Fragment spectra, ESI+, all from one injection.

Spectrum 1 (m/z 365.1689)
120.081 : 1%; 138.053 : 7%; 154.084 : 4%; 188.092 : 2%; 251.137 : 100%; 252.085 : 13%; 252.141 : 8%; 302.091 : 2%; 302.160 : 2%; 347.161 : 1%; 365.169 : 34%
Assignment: Likely formula C16H26N2O6 ([M+Na]+, ion C16H26N2NaO6+). Retention time: 181 s.
Annotated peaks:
  138.053: C5H9NNaO2+
  154.084: C6H13NNaO2+
  251.137: C11H20N2NaO3+
  252.085: C10H15NNaO5+
  365.169: C16H26N2NaO6+ precursor

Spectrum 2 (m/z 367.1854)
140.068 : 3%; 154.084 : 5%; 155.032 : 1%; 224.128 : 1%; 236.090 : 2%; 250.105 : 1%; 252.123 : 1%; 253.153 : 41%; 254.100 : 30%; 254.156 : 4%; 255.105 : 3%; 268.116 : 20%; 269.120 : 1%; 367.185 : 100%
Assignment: Likely formula C16H28N2O6 ([M+Na]+, ion C16H28N2NaO6+). Class: Carboxylic acids and derivatives. Retention time: 206 s.
Annotated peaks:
  140.068: C5H11NNaO2+
  154.084: C6H13NNaO2+
  236.090: C10H15NNaO4+
  253.153: C11H22N2NaO3+
  254.100: C10H17NNaO5+
  268.116: C11H19NNaO5+
  367.185: C16H28N2NaO6+ precursor
Candidates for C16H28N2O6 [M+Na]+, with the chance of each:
  CC(C)CC(NC(=O)CCCC(=O)O)C(=O)NC(C(=O)O)C(C)C (in silico), p=7%
  CC(C)CC(NC(=O)C(NC(=O)CCCC(=O)O)C(C)C)C(=O)O (in silico), p=3%
  none of these, p=90%

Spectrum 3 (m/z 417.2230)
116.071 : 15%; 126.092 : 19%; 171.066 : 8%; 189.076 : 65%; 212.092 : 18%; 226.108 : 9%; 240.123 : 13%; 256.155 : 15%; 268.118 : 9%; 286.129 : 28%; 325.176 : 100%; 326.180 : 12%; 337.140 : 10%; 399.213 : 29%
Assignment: Likely formula C19H32N2O8 ([M+H]+, ion C19H33N2O8+). Class: Carboxylic acids and derivatives. Retention time: 186 s.
Annotated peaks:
  116.071: C5H10NO2+
  126.092: C7H12NO+
  171.066: C8H11O4+
  189.076: C8H13O5+
  212.092: C10H14NO4+
  226.108: C11H16NO4+
  240.123: C12H18NO4+
  256.155: C13H22NO4+
  268.118: C13H18NO5+
  286.129: C13H20NO6+
  325.176: C16H25N2O5+
  337.140: C16H21N2O6+
  399.213: C19H31N2O7+

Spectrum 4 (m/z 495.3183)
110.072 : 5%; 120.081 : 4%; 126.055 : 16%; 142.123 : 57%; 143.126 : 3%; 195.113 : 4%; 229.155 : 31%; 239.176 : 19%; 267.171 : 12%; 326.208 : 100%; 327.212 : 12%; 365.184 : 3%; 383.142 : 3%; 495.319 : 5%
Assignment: Likely formula C25H42N4O6 ([M+H]+, ion C25H43N4O6+). Class: Polypeptides. Retention time: 194 s.
Annotated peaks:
  110.072: C5H8N3+
  126.055: C6H8NO2+
  142.123: C8H16NO+
  195.113: C10H15N2O2+
  229.155: C11H21N2O3+
  239.176: C13H23N2O2+
  267.171: C14H23N2O3+
  326.208: C16H28N3O4+
  495.319: C25H43N4O6+ precursor

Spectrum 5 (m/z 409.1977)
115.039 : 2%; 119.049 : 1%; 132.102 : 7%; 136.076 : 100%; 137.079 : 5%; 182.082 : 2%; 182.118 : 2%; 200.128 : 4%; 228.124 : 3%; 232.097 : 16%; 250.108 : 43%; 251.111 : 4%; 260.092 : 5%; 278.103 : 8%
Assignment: Likely formula C20H28N2O7 ([M+H]+, ion C20H29N2O7+). Class: Carboxylic acids and derivatives. Retention time: 207 s.
Annotated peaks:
  132.102: C6H14NO2+
  136.076: C8H10NO+
  232.097: C13H14NO3+
  250.108: C13H16NO4+
  260.092: C14H14NO4+
  278.103: C14H16NO5+

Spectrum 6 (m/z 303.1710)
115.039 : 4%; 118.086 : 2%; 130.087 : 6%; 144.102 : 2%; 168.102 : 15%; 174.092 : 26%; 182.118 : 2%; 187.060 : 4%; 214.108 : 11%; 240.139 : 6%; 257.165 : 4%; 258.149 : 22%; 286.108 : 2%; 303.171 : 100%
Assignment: Best ion formula, uncertain: C17H23N2O3+. Retention time: 185 s.
Annotated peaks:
  115.039: C5H7O3+
  118.086: C5H12NO2+
  130.087: C6H12NO2+
  144.102: C7H14NO2+
  168.102: C9H14NO2+
  174.092: C11H12NO+
  182.118: C10H16NO2+
  240.139: C16H18NO+
  257.165: C16H21N2O+
  258.149: C16H20NO2+
  303.171: C17H23N2O3+ precursor

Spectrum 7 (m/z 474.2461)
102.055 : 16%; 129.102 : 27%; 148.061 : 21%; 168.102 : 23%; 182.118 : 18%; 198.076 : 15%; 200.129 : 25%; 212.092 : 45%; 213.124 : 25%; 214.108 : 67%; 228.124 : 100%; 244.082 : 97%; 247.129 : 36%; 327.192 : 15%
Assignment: Likely formula C21H35N3O9 ([M+H]+, ion C21H36N3O9+). Retention time: 189 s.
Annotated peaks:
  102.055: C4H8NO2+
  129.102: C6H13N2O+
  148.061: C5H10NO4+
  168.102: C9H14NO2+
  182.118: C10H16NO2+
  198.076: C9H12NO4+
  200.129: C10H18NO3+
  212.092: C10H14NO4+
  213.124: C10H17N2O3+
  214.108: C10H16NO4+
  228.124: C11H18NO4+
  244.082: C10H14NO6+
  247.129: C10H19N2O5+
  327.192: C16H27N2O5+

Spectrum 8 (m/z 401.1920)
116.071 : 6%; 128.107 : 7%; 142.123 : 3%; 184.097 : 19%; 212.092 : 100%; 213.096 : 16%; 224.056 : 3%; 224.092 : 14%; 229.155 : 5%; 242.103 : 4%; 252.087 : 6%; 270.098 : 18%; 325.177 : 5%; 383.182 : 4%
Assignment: The ion is C18H29N2O8+. Retention time: 174 s.
Annotated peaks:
  116.071: C5H10NO2+
  128.107: C7H14NO+
  184.097: C9H14NO3+
  212.092: C10H14NO4+
  224.092: C11H14NO4+
  229.155: C11H21N2O3+
  252.087: C12H14NO5+
  270.098: C12H16NO6+
  325.177: C16H25N2O5+
  383.182: C18H27N2O7+

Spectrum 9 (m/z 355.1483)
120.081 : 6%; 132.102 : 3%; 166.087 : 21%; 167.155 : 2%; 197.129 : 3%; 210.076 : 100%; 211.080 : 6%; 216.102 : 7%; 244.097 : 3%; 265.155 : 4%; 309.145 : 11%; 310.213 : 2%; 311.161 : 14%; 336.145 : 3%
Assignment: Likely formula C16H22N2O7 ([M+H]+, ion C16H23N2O7+). Class: Carboxylic acids and derivatives. Retention time: 192 s.
Annotated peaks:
  166.087: C9H12NO2+
  210.076: C10H12NO4+
  216.102: C13H14NO2+
  309.145: C15H21N2O5+
  311.161: C15H23N2O5+

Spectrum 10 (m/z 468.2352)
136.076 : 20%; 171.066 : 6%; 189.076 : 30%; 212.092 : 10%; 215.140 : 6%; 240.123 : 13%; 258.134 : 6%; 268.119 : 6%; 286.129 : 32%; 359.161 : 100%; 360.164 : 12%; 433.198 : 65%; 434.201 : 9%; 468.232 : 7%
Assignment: Likely formula C22H30N2O8 ([M+NH4]+, ion C22H34N3O8+). Class: Carboxylic acids and derivatives. Retention time: 208 s.
Annotated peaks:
  136.076: C8H10NO+
  171.066: C8H11O4+
  189.076: C8H13O5+
  212.092: C10H14NO4+
  215.140: C10H19N2O3+
  240.123: C12H18NO4+
  258.134: C12H20NO5+
  268.119: C13H18NO5+
  286.129: C13H20NO6+
  359.161: C19H23N2O5+
  433.198: C22H29N2O7+
  468.232: C22H34N3O8+ precursor

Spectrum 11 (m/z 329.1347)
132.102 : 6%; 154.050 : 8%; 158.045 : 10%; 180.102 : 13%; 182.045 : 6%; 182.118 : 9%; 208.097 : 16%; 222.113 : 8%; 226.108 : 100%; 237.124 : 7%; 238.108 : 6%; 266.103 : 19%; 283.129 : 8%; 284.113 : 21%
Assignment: Likely formula C14H20N2O7 ([M+H]+, ion C14H21N2O7+). Class: Carboxylic acids and derivatives. Retention time: 196 s.
Annotated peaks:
  132.102: C6H14NO2+
  154.050: C7H8NO3+
  158.045: C6H8NO4+
  180.102: C10H14NO2+
  182.045: C8H8NO4+
  182.118: C10H16NO2+
  208.097: C11H14NO3+
  222.113: C12H16NO3+
  226.108: C11H16NO4+
  237.124: C12H17N2O3+
  238.108: C12H16NO4+
  266.103: C13H16NO5+
  283.129: C13H19N2O5+
  284.113: C13H18NO6+

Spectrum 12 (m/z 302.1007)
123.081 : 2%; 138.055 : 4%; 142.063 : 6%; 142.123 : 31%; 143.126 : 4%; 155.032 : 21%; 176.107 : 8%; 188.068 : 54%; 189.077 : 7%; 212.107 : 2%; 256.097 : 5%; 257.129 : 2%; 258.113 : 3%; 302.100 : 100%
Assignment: Likely formula C14H17NO5 ([M+Na]+, ion C14H17NNaO5+). Class: Carboxylic acids and derivatives. Retention time: 197 s.
Annotated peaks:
  138.055: C7H8NO2+
  142.063: C8H9NNa+
  155.032: C5H8NaO4+
  176.107: C11H14NO+
  188.068: C9H11NNaO2+
  189.077: C8H13O5+
  302.100: C14H17NNaO5+ precursor
Candidates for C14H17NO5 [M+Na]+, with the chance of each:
  5-[[(1S)-1-carboxy-2-phenylethyl]amino]-5-oxopentanoic acid, O=C(O)CCCC(=O)NC(Cc1ccccc1)C(=O)O, p=17%
  none of these, p=83%

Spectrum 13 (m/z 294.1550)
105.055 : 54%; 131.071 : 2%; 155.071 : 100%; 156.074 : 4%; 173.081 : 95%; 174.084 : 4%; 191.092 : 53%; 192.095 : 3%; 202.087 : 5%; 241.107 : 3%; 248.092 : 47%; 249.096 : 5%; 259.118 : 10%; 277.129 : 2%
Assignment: Likely formula C12H20O7 ([M+NH4]+, ion C12H24NO7+). Retention time: 186 s.
Annotated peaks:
  105.055: C4H9O3+
  155.071: C8H11O3+
  173.081: C8H13O4+
  191.092: C8H15O5+
  259.118: C12H19O6+
Candidates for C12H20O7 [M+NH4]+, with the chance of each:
  3R-[3R-(3R-Hydroxybutyryloxy)-butyryloxy)buteric acid, CC(O)CC(=O)OC(C)CC(=O)OC(C)CC(=O)O, p=43%
  2-[3-(4-hydroxybutanoyloxy)butanoyloxy]butanoic acid, CCC(OC(=O)CC(C)OC(=O)CCCO)C(=O)O, p=5%
  none of these, p=52%

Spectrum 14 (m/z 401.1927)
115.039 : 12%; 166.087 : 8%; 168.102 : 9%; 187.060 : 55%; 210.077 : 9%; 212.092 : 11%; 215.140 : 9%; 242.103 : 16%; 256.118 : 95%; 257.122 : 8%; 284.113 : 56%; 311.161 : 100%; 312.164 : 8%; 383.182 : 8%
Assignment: Likely formula C18H28N2O8 ([M+H]+, ion C18H29N2O8+). Class: Carboxylic acids and derivatives. Retention time: 198 s.
Annotated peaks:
  115.039: C5H7O3+
  166.087: C9H12NO2+
  168.102: C9H14NO2+
  187.060: C8H11O5+
  210.077: C10H12NO4+
  212.092: C10H14NO4+
  215.140: C10H19N2O3+
  242.103: C11H16NO5+
  256.118: C12H18NO5+
  284.113: C13H18NO6+
  311.161: C15H23N2O5+
  383.182: C18H27N2O7+

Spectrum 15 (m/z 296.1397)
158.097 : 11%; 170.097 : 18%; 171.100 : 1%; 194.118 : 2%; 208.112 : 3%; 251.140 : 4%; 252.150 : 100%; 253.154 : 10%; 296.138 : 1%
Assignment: Best ion formula, uncertain: C17H18N3O2+. Retention time: 208 s.
Annotated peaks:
  158.097: C11H12N+
  170.097: C12H12N+
  252.150: C16H18N3+
  296.138: C17H18N3O2+ precursor

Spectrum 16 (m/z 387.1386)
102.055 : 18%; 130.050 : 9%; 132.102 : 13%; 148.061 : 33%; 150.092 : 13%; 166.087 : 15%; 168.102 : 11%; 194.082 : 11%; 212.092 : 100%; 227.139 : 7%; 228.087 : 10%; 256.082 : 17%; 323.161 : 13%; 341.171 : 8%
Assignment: Likely formula C16H22N2O9 ([M+H]+, ion C16H23N2O9+). Class: Carboxylic acids and derivatives. Retention time: 169 s.
Annotated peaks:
  102.055: C4H8NO2+
  130.050: C5H8NO3+
  132.102: C6H14NO2+
  148.061: C5H10NO4+
  150.092: C9H12NO+
  166.087: C9H12NO2+
  168.102: C9H14NO2+
  194.082: C10H12NO3+
  212.092: C10H14NO4+
  227.139: C11H19N2O3+
  228.087: C10H14NO5+
  256.082: C11H14NO6+

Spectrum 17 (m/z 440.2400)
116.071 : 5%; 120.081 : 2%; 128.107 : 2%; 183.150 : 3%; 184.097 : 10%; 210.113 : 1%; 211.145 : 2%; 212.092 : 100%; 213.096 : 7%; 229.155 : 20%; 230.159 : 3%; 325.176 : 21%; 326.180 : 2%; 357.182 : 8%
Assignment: Likely formula C21H33N3O7 ([M+H]+, ion C21H34N3O7+). Retention time: 202 s.
Annotated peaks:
  116.071: C5H10NO2+
  184.097: C9H14NO3+
  212.092: C10H14NO4+
  229.155: C11H21N2O3+
  325.176: C16H25N2O5+
  357.182: C20H25N2O4+

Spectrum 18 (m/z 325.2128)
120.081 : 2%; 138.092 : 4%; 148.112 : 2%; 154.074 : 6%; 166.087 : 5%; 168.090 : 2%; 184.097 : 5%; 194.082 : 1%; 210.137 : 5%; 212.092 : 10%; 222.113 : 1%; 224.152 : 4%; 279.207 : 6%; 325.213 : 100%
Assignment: The ion is C17H29N2O4+. Class: Carboxylic acids and derivatives. Retention time: 201 s.
Annotated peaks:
  138.092: C8H12NO+
  148.112: C10H14N+
  154.074: C7H10N2O2+•
  166.087: C9H12NO2+
  168.090: C8H12N2O2+•
  184.097: C9H14NO3+
  194.082: C10H12NO3+
  210.137: C11H18N2O2+•
  212.092: C10H14NO4+
  222.113: C12H16NO3+
  224.152: C12H20N2O2+•
  279.207: C16H27N2O2+
  325.213: C17H29N2O4+ precursor

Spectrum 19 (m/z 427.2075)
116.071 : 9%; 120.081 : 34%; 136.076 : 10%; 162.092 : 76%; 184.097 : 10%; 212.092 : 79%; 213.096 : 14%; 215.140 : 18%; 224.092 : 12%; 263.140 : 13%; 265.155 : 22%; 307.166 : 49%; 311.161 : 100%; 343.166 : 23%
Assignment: Likely formula C20H30N2O8 ([M+H]+, ion C20H31N2O8+). Class: Carboxylic acids and derivatives. Retention time: 177 s.
Annotated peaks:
  116.071: C5H10NO2+
  136.076: C8H10NO+
  162.092: C10H12NO+
  184.097: C9H14NO3+
  212.092: C10H14NO4+
  215.140: C10H19N2O3+
  224.092: C11H14NO4+
  263.140: C14H19N2O3+
  265.155: C14H21N2O3+
  307.166: C16H23N2O4+
  311.161: C15H23N2O5+
  343.166: C19H23N2O4+

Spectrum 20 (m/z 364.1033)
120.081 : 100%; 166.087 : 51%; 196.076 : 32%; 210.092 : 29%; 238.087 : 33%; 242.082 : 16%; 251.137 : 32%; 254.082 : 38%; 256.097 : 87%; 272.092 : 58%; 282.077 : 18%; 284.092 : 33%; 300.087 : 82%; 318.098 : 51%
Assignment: The ion is C17H18NO8+. Class: Carboxylic acids and derivatives. Retention time: 203 s.
Annotated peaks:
  166.087: C9H12NO2+
  196.076: C13H10NO+
  210.092: C14H12NO+
  238.087: C15H12NO2+
  242.082: C14H12NO3+
  254.082: C15H12NO3+
  256.097: C15H14NO3+
  272.092: C15H14NO4+
  282.077: C16H12NO4+
  284.092: C16H14NO4+
  300.087: C16H14NO5+
  318.098: C16H16NO6+

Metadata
Species: Bacillus sp. YR335
Acquired on: Q Exactive
Study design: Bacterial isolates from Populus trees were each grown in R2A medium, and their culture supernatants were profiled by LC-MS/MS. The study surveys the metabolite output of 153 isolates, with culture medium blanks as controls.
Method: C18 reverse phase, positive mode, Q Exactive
Strain: Bacillus sp. YR335
Material: culture supernatant
Extract: methanol-water (1:1)
Medium: R2A
Dataset: Populus trees 153 microbial isolates
MassIVE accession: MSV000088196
